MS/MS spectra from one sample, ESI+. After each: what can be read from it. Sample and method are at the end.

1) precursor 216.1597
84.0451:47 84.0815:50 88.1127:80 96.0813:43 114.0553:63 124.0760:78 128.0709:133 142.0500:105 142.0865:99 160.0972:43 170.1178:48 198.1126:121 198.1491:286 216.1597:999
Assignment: Ion C11H22NO3+, likely [M+H]+ of C11H21NO3; structure open. Estimated probability 0.95. Elutes at 2.2 min.
Peaks: m/z 216.1597 C11H22NO3+ (precursor) | m/z 198.1491 C11H20NO2+ (H2O lost) | m/z 170.1178 C9H16NO2+ (C2H6O lost) | m/z 160.0972 C7H14NO3+ (C4H8 lost) | m/z 142.0865 C7H12NO2+ (C4H10O lost) | m/z 128.0709 C6H10NO2+ (C5H12O lost) | m/z 114.0553 C5H8NO2+ (C6H14O lost) | m/z 96.0813 C6H10N+ (C5H12O3 lost) | m/z 88.1127 C5H14N+ (C6H8O3 lost) | m/z 84.0815 C5H10N+ (C6H12O3 lost) | m/z 84.0451 C4H6NO+ (C7H16O2 lost)

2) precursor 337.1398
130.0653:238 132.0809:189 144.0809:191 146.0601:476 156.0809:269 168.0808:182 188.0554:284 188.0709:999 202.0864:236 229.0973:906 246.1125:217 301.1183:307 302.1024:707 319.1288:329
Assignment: Ion C16H21N2O6+, likely [M+H]+ of C16H20N2O6; structure open. Estimated probability 0.99. Elutes at 2.2 min.
Peaks: m/z 319.1288 C16H19N2O5+ (H2O lost) | m/z 302.1024 C16H16NO5+ (H2O + NH3 lost) | m/z 301.1183 C16H17N2O4+ (2 H2O lost) | m/z 246.1125 C14H16NO3+ (C2H5NO3 lost) | m/z 229.0973 C13H13N2O2+ (C3H8O4 lost) | m/z 202.0864 C12H12NO2+ (C4H9NO4 lost) | m/z 188.0709 C11H10NO2+ (C5H11NO4 lost) | m/z 188.0554 C7H10NO5+ (C9H11NO lost) | m/z 168.0808 C12H10N+ (C4H11NO6 lost) | m/z 156.0809 C11H10N+ (C5H11NO6 lost) | m/z 146.0601 C9H8NO+ (C7H13NO5 lost) | m/z 144.0809 C10H10N+ (C6H11NO6 lost) | m/z 132.0809 C9H10N+ | m/z 130.0653 C9H8N+
Ranked candidates for C16H20N2O6 [M+H]+: NC(Cc1cn(C2OCC(O)C(O)C2O)c2ccccc12)C(=O)O (8%) | NC(Cc1c(C2OCC(O)C(O)C2O)[nH]c2ccccc12)C(=O)O (8%) | NC(Cc1cn(C2OC(CO)C(O)C2O)c2ccccc12)C(=O)O (in silico) (5%) | O=C(O)C1Cc2c([nH]c3ccccc23)C(C(O)C(O)C(O)CO)N1 (5%) | none of these (74%)

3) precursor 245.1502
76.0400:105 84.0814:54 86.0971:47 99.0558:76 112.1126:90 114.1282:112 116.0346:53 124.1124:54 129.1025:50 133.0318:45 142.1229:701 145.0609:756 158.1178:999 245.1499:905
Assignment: Ion C11H21N2O4+, likely [M+H]+ of C11H20N2O4; structure open. Class: Carboxylic acids and derivatives. Estimated probability 0.89. Elutes at 2.2 min.
Peaks: m/z 245.1499 C11H21N2O4+ (precursor) | m/z 158.1178 C8H16NO2+ (C3H5NO2 lost) | m/z 145.0609 C5H9N2O3+ (C6H12O lost) | m/z 142.1229 C8H16NO+ (C3H5NO3 lost) | m/z 129.1025 C6H13N2O+ (C5H8O3 lost) | m/z 124.1124 C8H14N+ (C3H7NO4 lost) | m/z 116.0346 C4H6NO3+ (C7H15NO lost) | m/z 114.1282 C7H16N+ (C4H5NO4 lost) | m/z 112.1126 C7H14N+ (C4H7NO4 lost) | m/z 99.0558 C4H7N2O+ (C7H14O3 lost) | m/z 86.0971 C5H12N+ (C6H9NO4 lost) | m/z 84.0814 C5H10N+ (C6H11NO4 lost) | m/z 76.0400 C2H6NO2+ (C9H15NO2 lost)

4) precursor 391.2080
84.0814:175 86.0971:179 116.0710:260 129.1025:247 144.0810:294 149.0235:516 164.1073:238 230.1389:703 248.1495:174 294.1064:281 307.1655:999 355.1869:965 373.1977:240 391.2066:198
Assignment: Ion C17H31N2O8+, likely [M+H]+ of C17H30N2O8; structure open. Class: Carboxylic acids and derivatives. Estimated probability 0.94. Elutes at 2.2 min.
Peaks: m/z 391.2066 C17H31N2O8+ (precursor) | m/z 373.1977 C17H29N2O7+ (H2O lost) | m/z 355.1869 C17H27N2O6+ (2 H2O lost) | m/z 307.1655 C16H23N2O4+ (CH8O4 lost) | m/z 248.1495 C11H22NO5+ (C6H9NO3 lost) | m/z 230.1389 C11H20NO4+ (C6H11NO4 lost) | m/z 164.1073 C10H14NO+ | m/z 149.0235 C8H5O3+ | m/z 144.0810 C10H10N+ | m/z 129.1025 C6H13N2O+ | m/z 116.0710 C5H10NO2+ | m/z 86.0971 C5H12N+ | m/z 84.0814 C5H10N+
Ranked candidates for C17H30N2O8 [M+H]+: CC(C)CC(NCC(=O)C(O)C(O)C(O)CO)C(=O)N1CCCC1C(=O)O (in silico) (15%) | none of these (85%)

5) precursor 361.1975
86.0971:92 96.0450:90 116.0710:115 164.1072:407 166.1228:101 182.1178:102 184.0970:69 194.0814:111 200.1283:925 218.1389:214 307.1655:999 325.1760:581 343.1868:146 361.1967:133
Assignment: Ion C16H29N2O7+, likely [M+H]+ of C16H28N2O7; structure open. Class: Carboxylic acids and derivatives. Estimated probability 0.79. Elutes at 2.2 min.
Peaks: m/z 361.1967 C16H29N2O7+ (precursor) | m/z 343.1868 C16H27N2O6+ (H2O lost) | m/z 325.1760 C16H25N2O5+ (2 H2O lost) | m/z 307.1655 C16H23N2O4+ (3 H2O lost) | m/z 218.1389 C10H20NO4+ (C6H9NO3 lost) | m/z 200.1283 C10H18NO3+ (C6H11NO4 lost) | m/z 194.0814 C10H12NO3+ (C6H17NO4 lost) | m/z 184.0970 C9H14NO3+ (C7H15NO4 lost) | m/z 182.1178 C10H16NO2+ (C6H13NO5 lost) | m/z 166.1228 C10H16NO+ (C6H13NO6 lost) | m/z 164.1072 C10H14NO+ (C6H15NO6 lost) | m/z 116.0710 C5H10NO2+ | m/z 96.0450 C5H6NO+ | m/z 86.0971 C5H12N+

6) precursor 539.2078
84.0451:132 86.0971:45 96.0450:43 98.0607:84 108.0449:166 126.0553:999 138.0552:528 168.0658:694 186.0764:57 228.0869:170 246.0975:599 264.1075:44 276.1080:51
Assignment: [M+H]+, C21H34N2O14, C1(CO)OC(O)C(NC(C)=O)C(OC(C)C(=O)O)C1OC1OC(COC(C)=O)C(O)C(O)C1NC(C)=O, (DAG)(NAM)-None [level 2]. Class: Organic oxygen compounds > Organooxygen compounds. Elutes at 2.3 min.
Peaks: m/z 246.0975 C10H16NO6+ (*C1OC(COC(C)=O)C(O)C(O)C1NC(C)=O) | m/z 228.0869 C10H14NO5+ | m/z 168.0658 C8H10NO3+ | m/z 138.0552 C7H8NO2+ | m/z 126.0553 C6H8NO2+ | m/z 108.0449 C6H6NO+ | m/z 84.0451 C4H6NO+

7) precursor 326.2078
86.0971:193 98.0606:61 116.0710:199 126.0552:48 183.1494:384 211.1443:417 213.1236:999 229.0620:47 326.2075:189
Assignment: Ion C16H28N3O4+, likely [M+H]+ of C16H27N3O4; structure open. Class: Polypeptides. Estimated probability 0.97. Elutes at 2.3 min.
Peaks: m/z 326.2075 C16H28N3O4+ (precursor) | m/z 213.1236 C10H17N2O3+ (C6H11NO lost) | m/z 211.1443 C11H19N2O2+ (C5H9NO2 lost) | m/z 183.1494 C10H19N2O+ (C6H9NO3 lost) | m/z 126.0552 C6H8NO2+ | m/z 116.0710 C5H10NO2+ | m/z 98.0606 C5H8NO+ | m/z 86.0971 C5H12N+
Ranked candidates for C16H27N3O4 [M+H]+: Ile-Pro-Pro, CCC(C)C(N)C(=O)N1CCCC1C(=O)N1CCCC1C(=O)O (47%) | Leu-Pro-Pro, CC(C)CC(N)C(=O)N1CCCC1C(=O)N1CCCC1C(=O)O (32%) | none of these (21%)

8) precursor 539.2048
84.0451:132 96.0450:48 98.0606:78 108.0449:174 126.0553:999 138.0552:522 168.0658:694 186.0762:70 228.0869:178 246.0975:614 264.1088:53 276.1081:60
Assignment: (DAG)(NAM)-None, CC(=O)NC1C(OC2C(CO)OC(O)C(NC(C)=O)C2OC(C)C(=O)O)OC(COC(C)=O)C(O)C1O or a close isomer (C21H34N2O14, [M+H]+). Class: Organooxygen compounds. Estimated probability 0.93. Elutes at 2.3 min.
Peaks: m/z 276.1081 C11H18NO7+ | m/z 264.1088 C10H18NO7+ | m/z 246.0975 C10H16NO6+ | m/z 228.0869 C10H14NO5+ | m/z 186.0762 C8H12NO4+ | m/z 168.0658 C8H10NO3+ | m/z 138.0552 C7H8NO2+ | m/z 126.0553 C6H8NO2+ | m/z 108.0449 C6H6NO+ | m/z 98.0606 C5H8NO+ | m/z 96.0450 C5H6NO+ | m/z 84.0451 C4H6NO+
Ranked candidates for C21H34N2O14 [M+H]+: (DAG)(NAM)-None, CC(=O)NC1C(OC2C(CO)OC(O)C(NC(C)=O)C2OC(C)C(=O)O)OC(COC(C)=O)C(O)C1O (12%) | none of these (88%)

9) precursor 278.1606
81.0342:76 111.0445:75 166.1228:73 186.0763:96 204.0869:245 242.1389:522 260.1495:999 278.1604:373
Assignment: Tentative composition C12H24NO6+. Estimated probability 0.83. Elutes at 2.3 min.
Peaks: m/z 278.1604 C12H24NO6+ (precursor) | m/z 260.1495 C12H22NO5+ (H2O lost) | m/z 242.1389 C12H20NO4+ (2 H2O lost) | m/z 204.0869 C8H14NO5+ (C4H10O lost) | m/z 166.1228 C10H16NO+ (C2H8O5 lost) | m/z 111.0445 C6H7O2+ (C6H17NO4 lost) | m/z 81.0342 C5H5O+ (C7H19NO5 lost)

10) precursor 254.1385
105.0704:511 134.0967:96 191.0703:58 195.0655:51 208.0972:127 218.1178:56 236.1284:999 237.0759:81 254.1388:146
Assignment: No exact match. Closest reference: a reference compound, OCC(O)C(O)C(O)CNCCc1ccccc1 ([M+H]+ 256.1543), shifted by -2.0157 (-H2). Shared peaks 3, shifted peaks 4. Ion C13H20NO4+, neutral C13H19NO4. Suggests two fewer hydrogens (one more ring or double bond). The formula is firmer than the structure. Elutes at 2.3 min.
Peaks: m/z 254.1388 C13H20NO4+ (precursor) | m/z 236.1284 C13H18NO3+ (H2O lost) | m/z 218.1178 C13H16NO2+ (2 H2O lost) | m/z 134.0967 C9H12N+ (C4H8O4 lost) | m/z 105.0704 C8H9+ (C5H11NO4 lost)

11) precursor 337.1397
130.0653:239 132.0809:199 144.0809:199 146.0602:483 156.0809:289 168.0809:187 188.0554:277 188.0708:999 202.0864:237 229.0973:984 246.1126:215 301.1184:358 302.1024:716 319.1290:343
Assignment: Ion C16H21N2O6+, likely [M+H]+ of C16H20N2O6; structure open. Estimated probability 0.99. Elutes at 2.3 min.
Peaks: m/z 319.1290 C16H19N2O5+ (H2O lost) | m/z 302.1024 C16H16NO5+ (H2O + NH3 lost) | m/z 301.1184 C16H17N2O4+ (2 H2O lost) | m/z 246.1126 C14H16NO3+ (C2H5NO3 lost) | m/z 229.0973 C13H13N2O2+ (C3H8O4 lost) | m/z 202.0864 C12H12NO2+ (C4H9NO4 lost) | m/z 188.0708 C11H10NO2+ (C5H11NO4 lost) | m/z 188.0554 C7H10NO5+ (C9H11NO lost) | m/z 168.0809 C12H10N+ (C4H11NO6 lost) | m/z 156.0809 C11H10N+ (C5H11NO6 lost) | m/z 146.0602 C9H8NO+ (C7H13NO5 lost) | m/z 144.0809 C10H10N+ (C6H11NO6 lost) | m/z 132.0809 C9H10N+ | m/z 130.0653 C9H8N+
Ranked candidates for C16H20N2O6 [M+H]+: NC(Cc1cn(C2OCC(O)C(O)C2O)c2ccccc12)C(=O)O (8%) | NC(Cc1c(C2OCC(O)C(O)C2O)[nH]c2ccccc12)C(=O)O (8%) | NC(Cc1cn(C2OC(CO)C(O)C2O)c2ccccc12)C(=O)O (in silico) (5%) | O=C(O)C1Cc2c([nH]c3ccccc23)C(C(O)C(O)C(O)CO)N1 (5%) | none of these (74%)

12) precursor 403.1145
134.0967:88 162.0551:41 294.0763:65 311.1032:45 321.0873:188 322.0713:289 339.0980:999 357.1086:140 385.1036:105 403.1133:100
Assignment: Ion C19H19N2O8+, likely [M+H]+ of C19H18N2O8; structure open. Class: Carboxylic acids and derivatives. Estimated probability 0.71. Elutes at 2.3 min.
Peaks: m/z 403.1133 C19H19N2O8+ (precursor) | m/z 385.1036 C19H17N2O7+ (H2O lost) | m/z 357.1086 C18H17N2O6+ (CH2O2 lost) | m/z 339.0980 C18H15N2O5+ (CH2O2 + H2O lost) | m/z 322.0713 C18H12NO5+ (CH7NO3 lost) | m/z 321.0873 C18H13N2O4+ (CH6O4 lost) | m/z 311.1032 C17H15N2O4+ (C2H4O4 lost) | m/z 294.0763 C17H12NO4+ (C2H7NO4 lost) | m/z 162.0551 C9H8NO2+ | m/z 134.0967 C9H12N+

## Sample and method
Source: Mus musculus
Instrument: Q Exactive
Study design: Non-targeted metabolomics of mouse fecal and plasma samples from a prebiotic (inulin) feeding study.
Preparation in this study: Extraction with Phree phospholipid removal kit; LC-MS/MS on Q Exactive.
Treatment: inulin prebiotic
Material: feces
Extract: Phree phospholipid removal kit
Title: Plasma and Fecal Samples
Keywords: metabolomics, plasma
Accession: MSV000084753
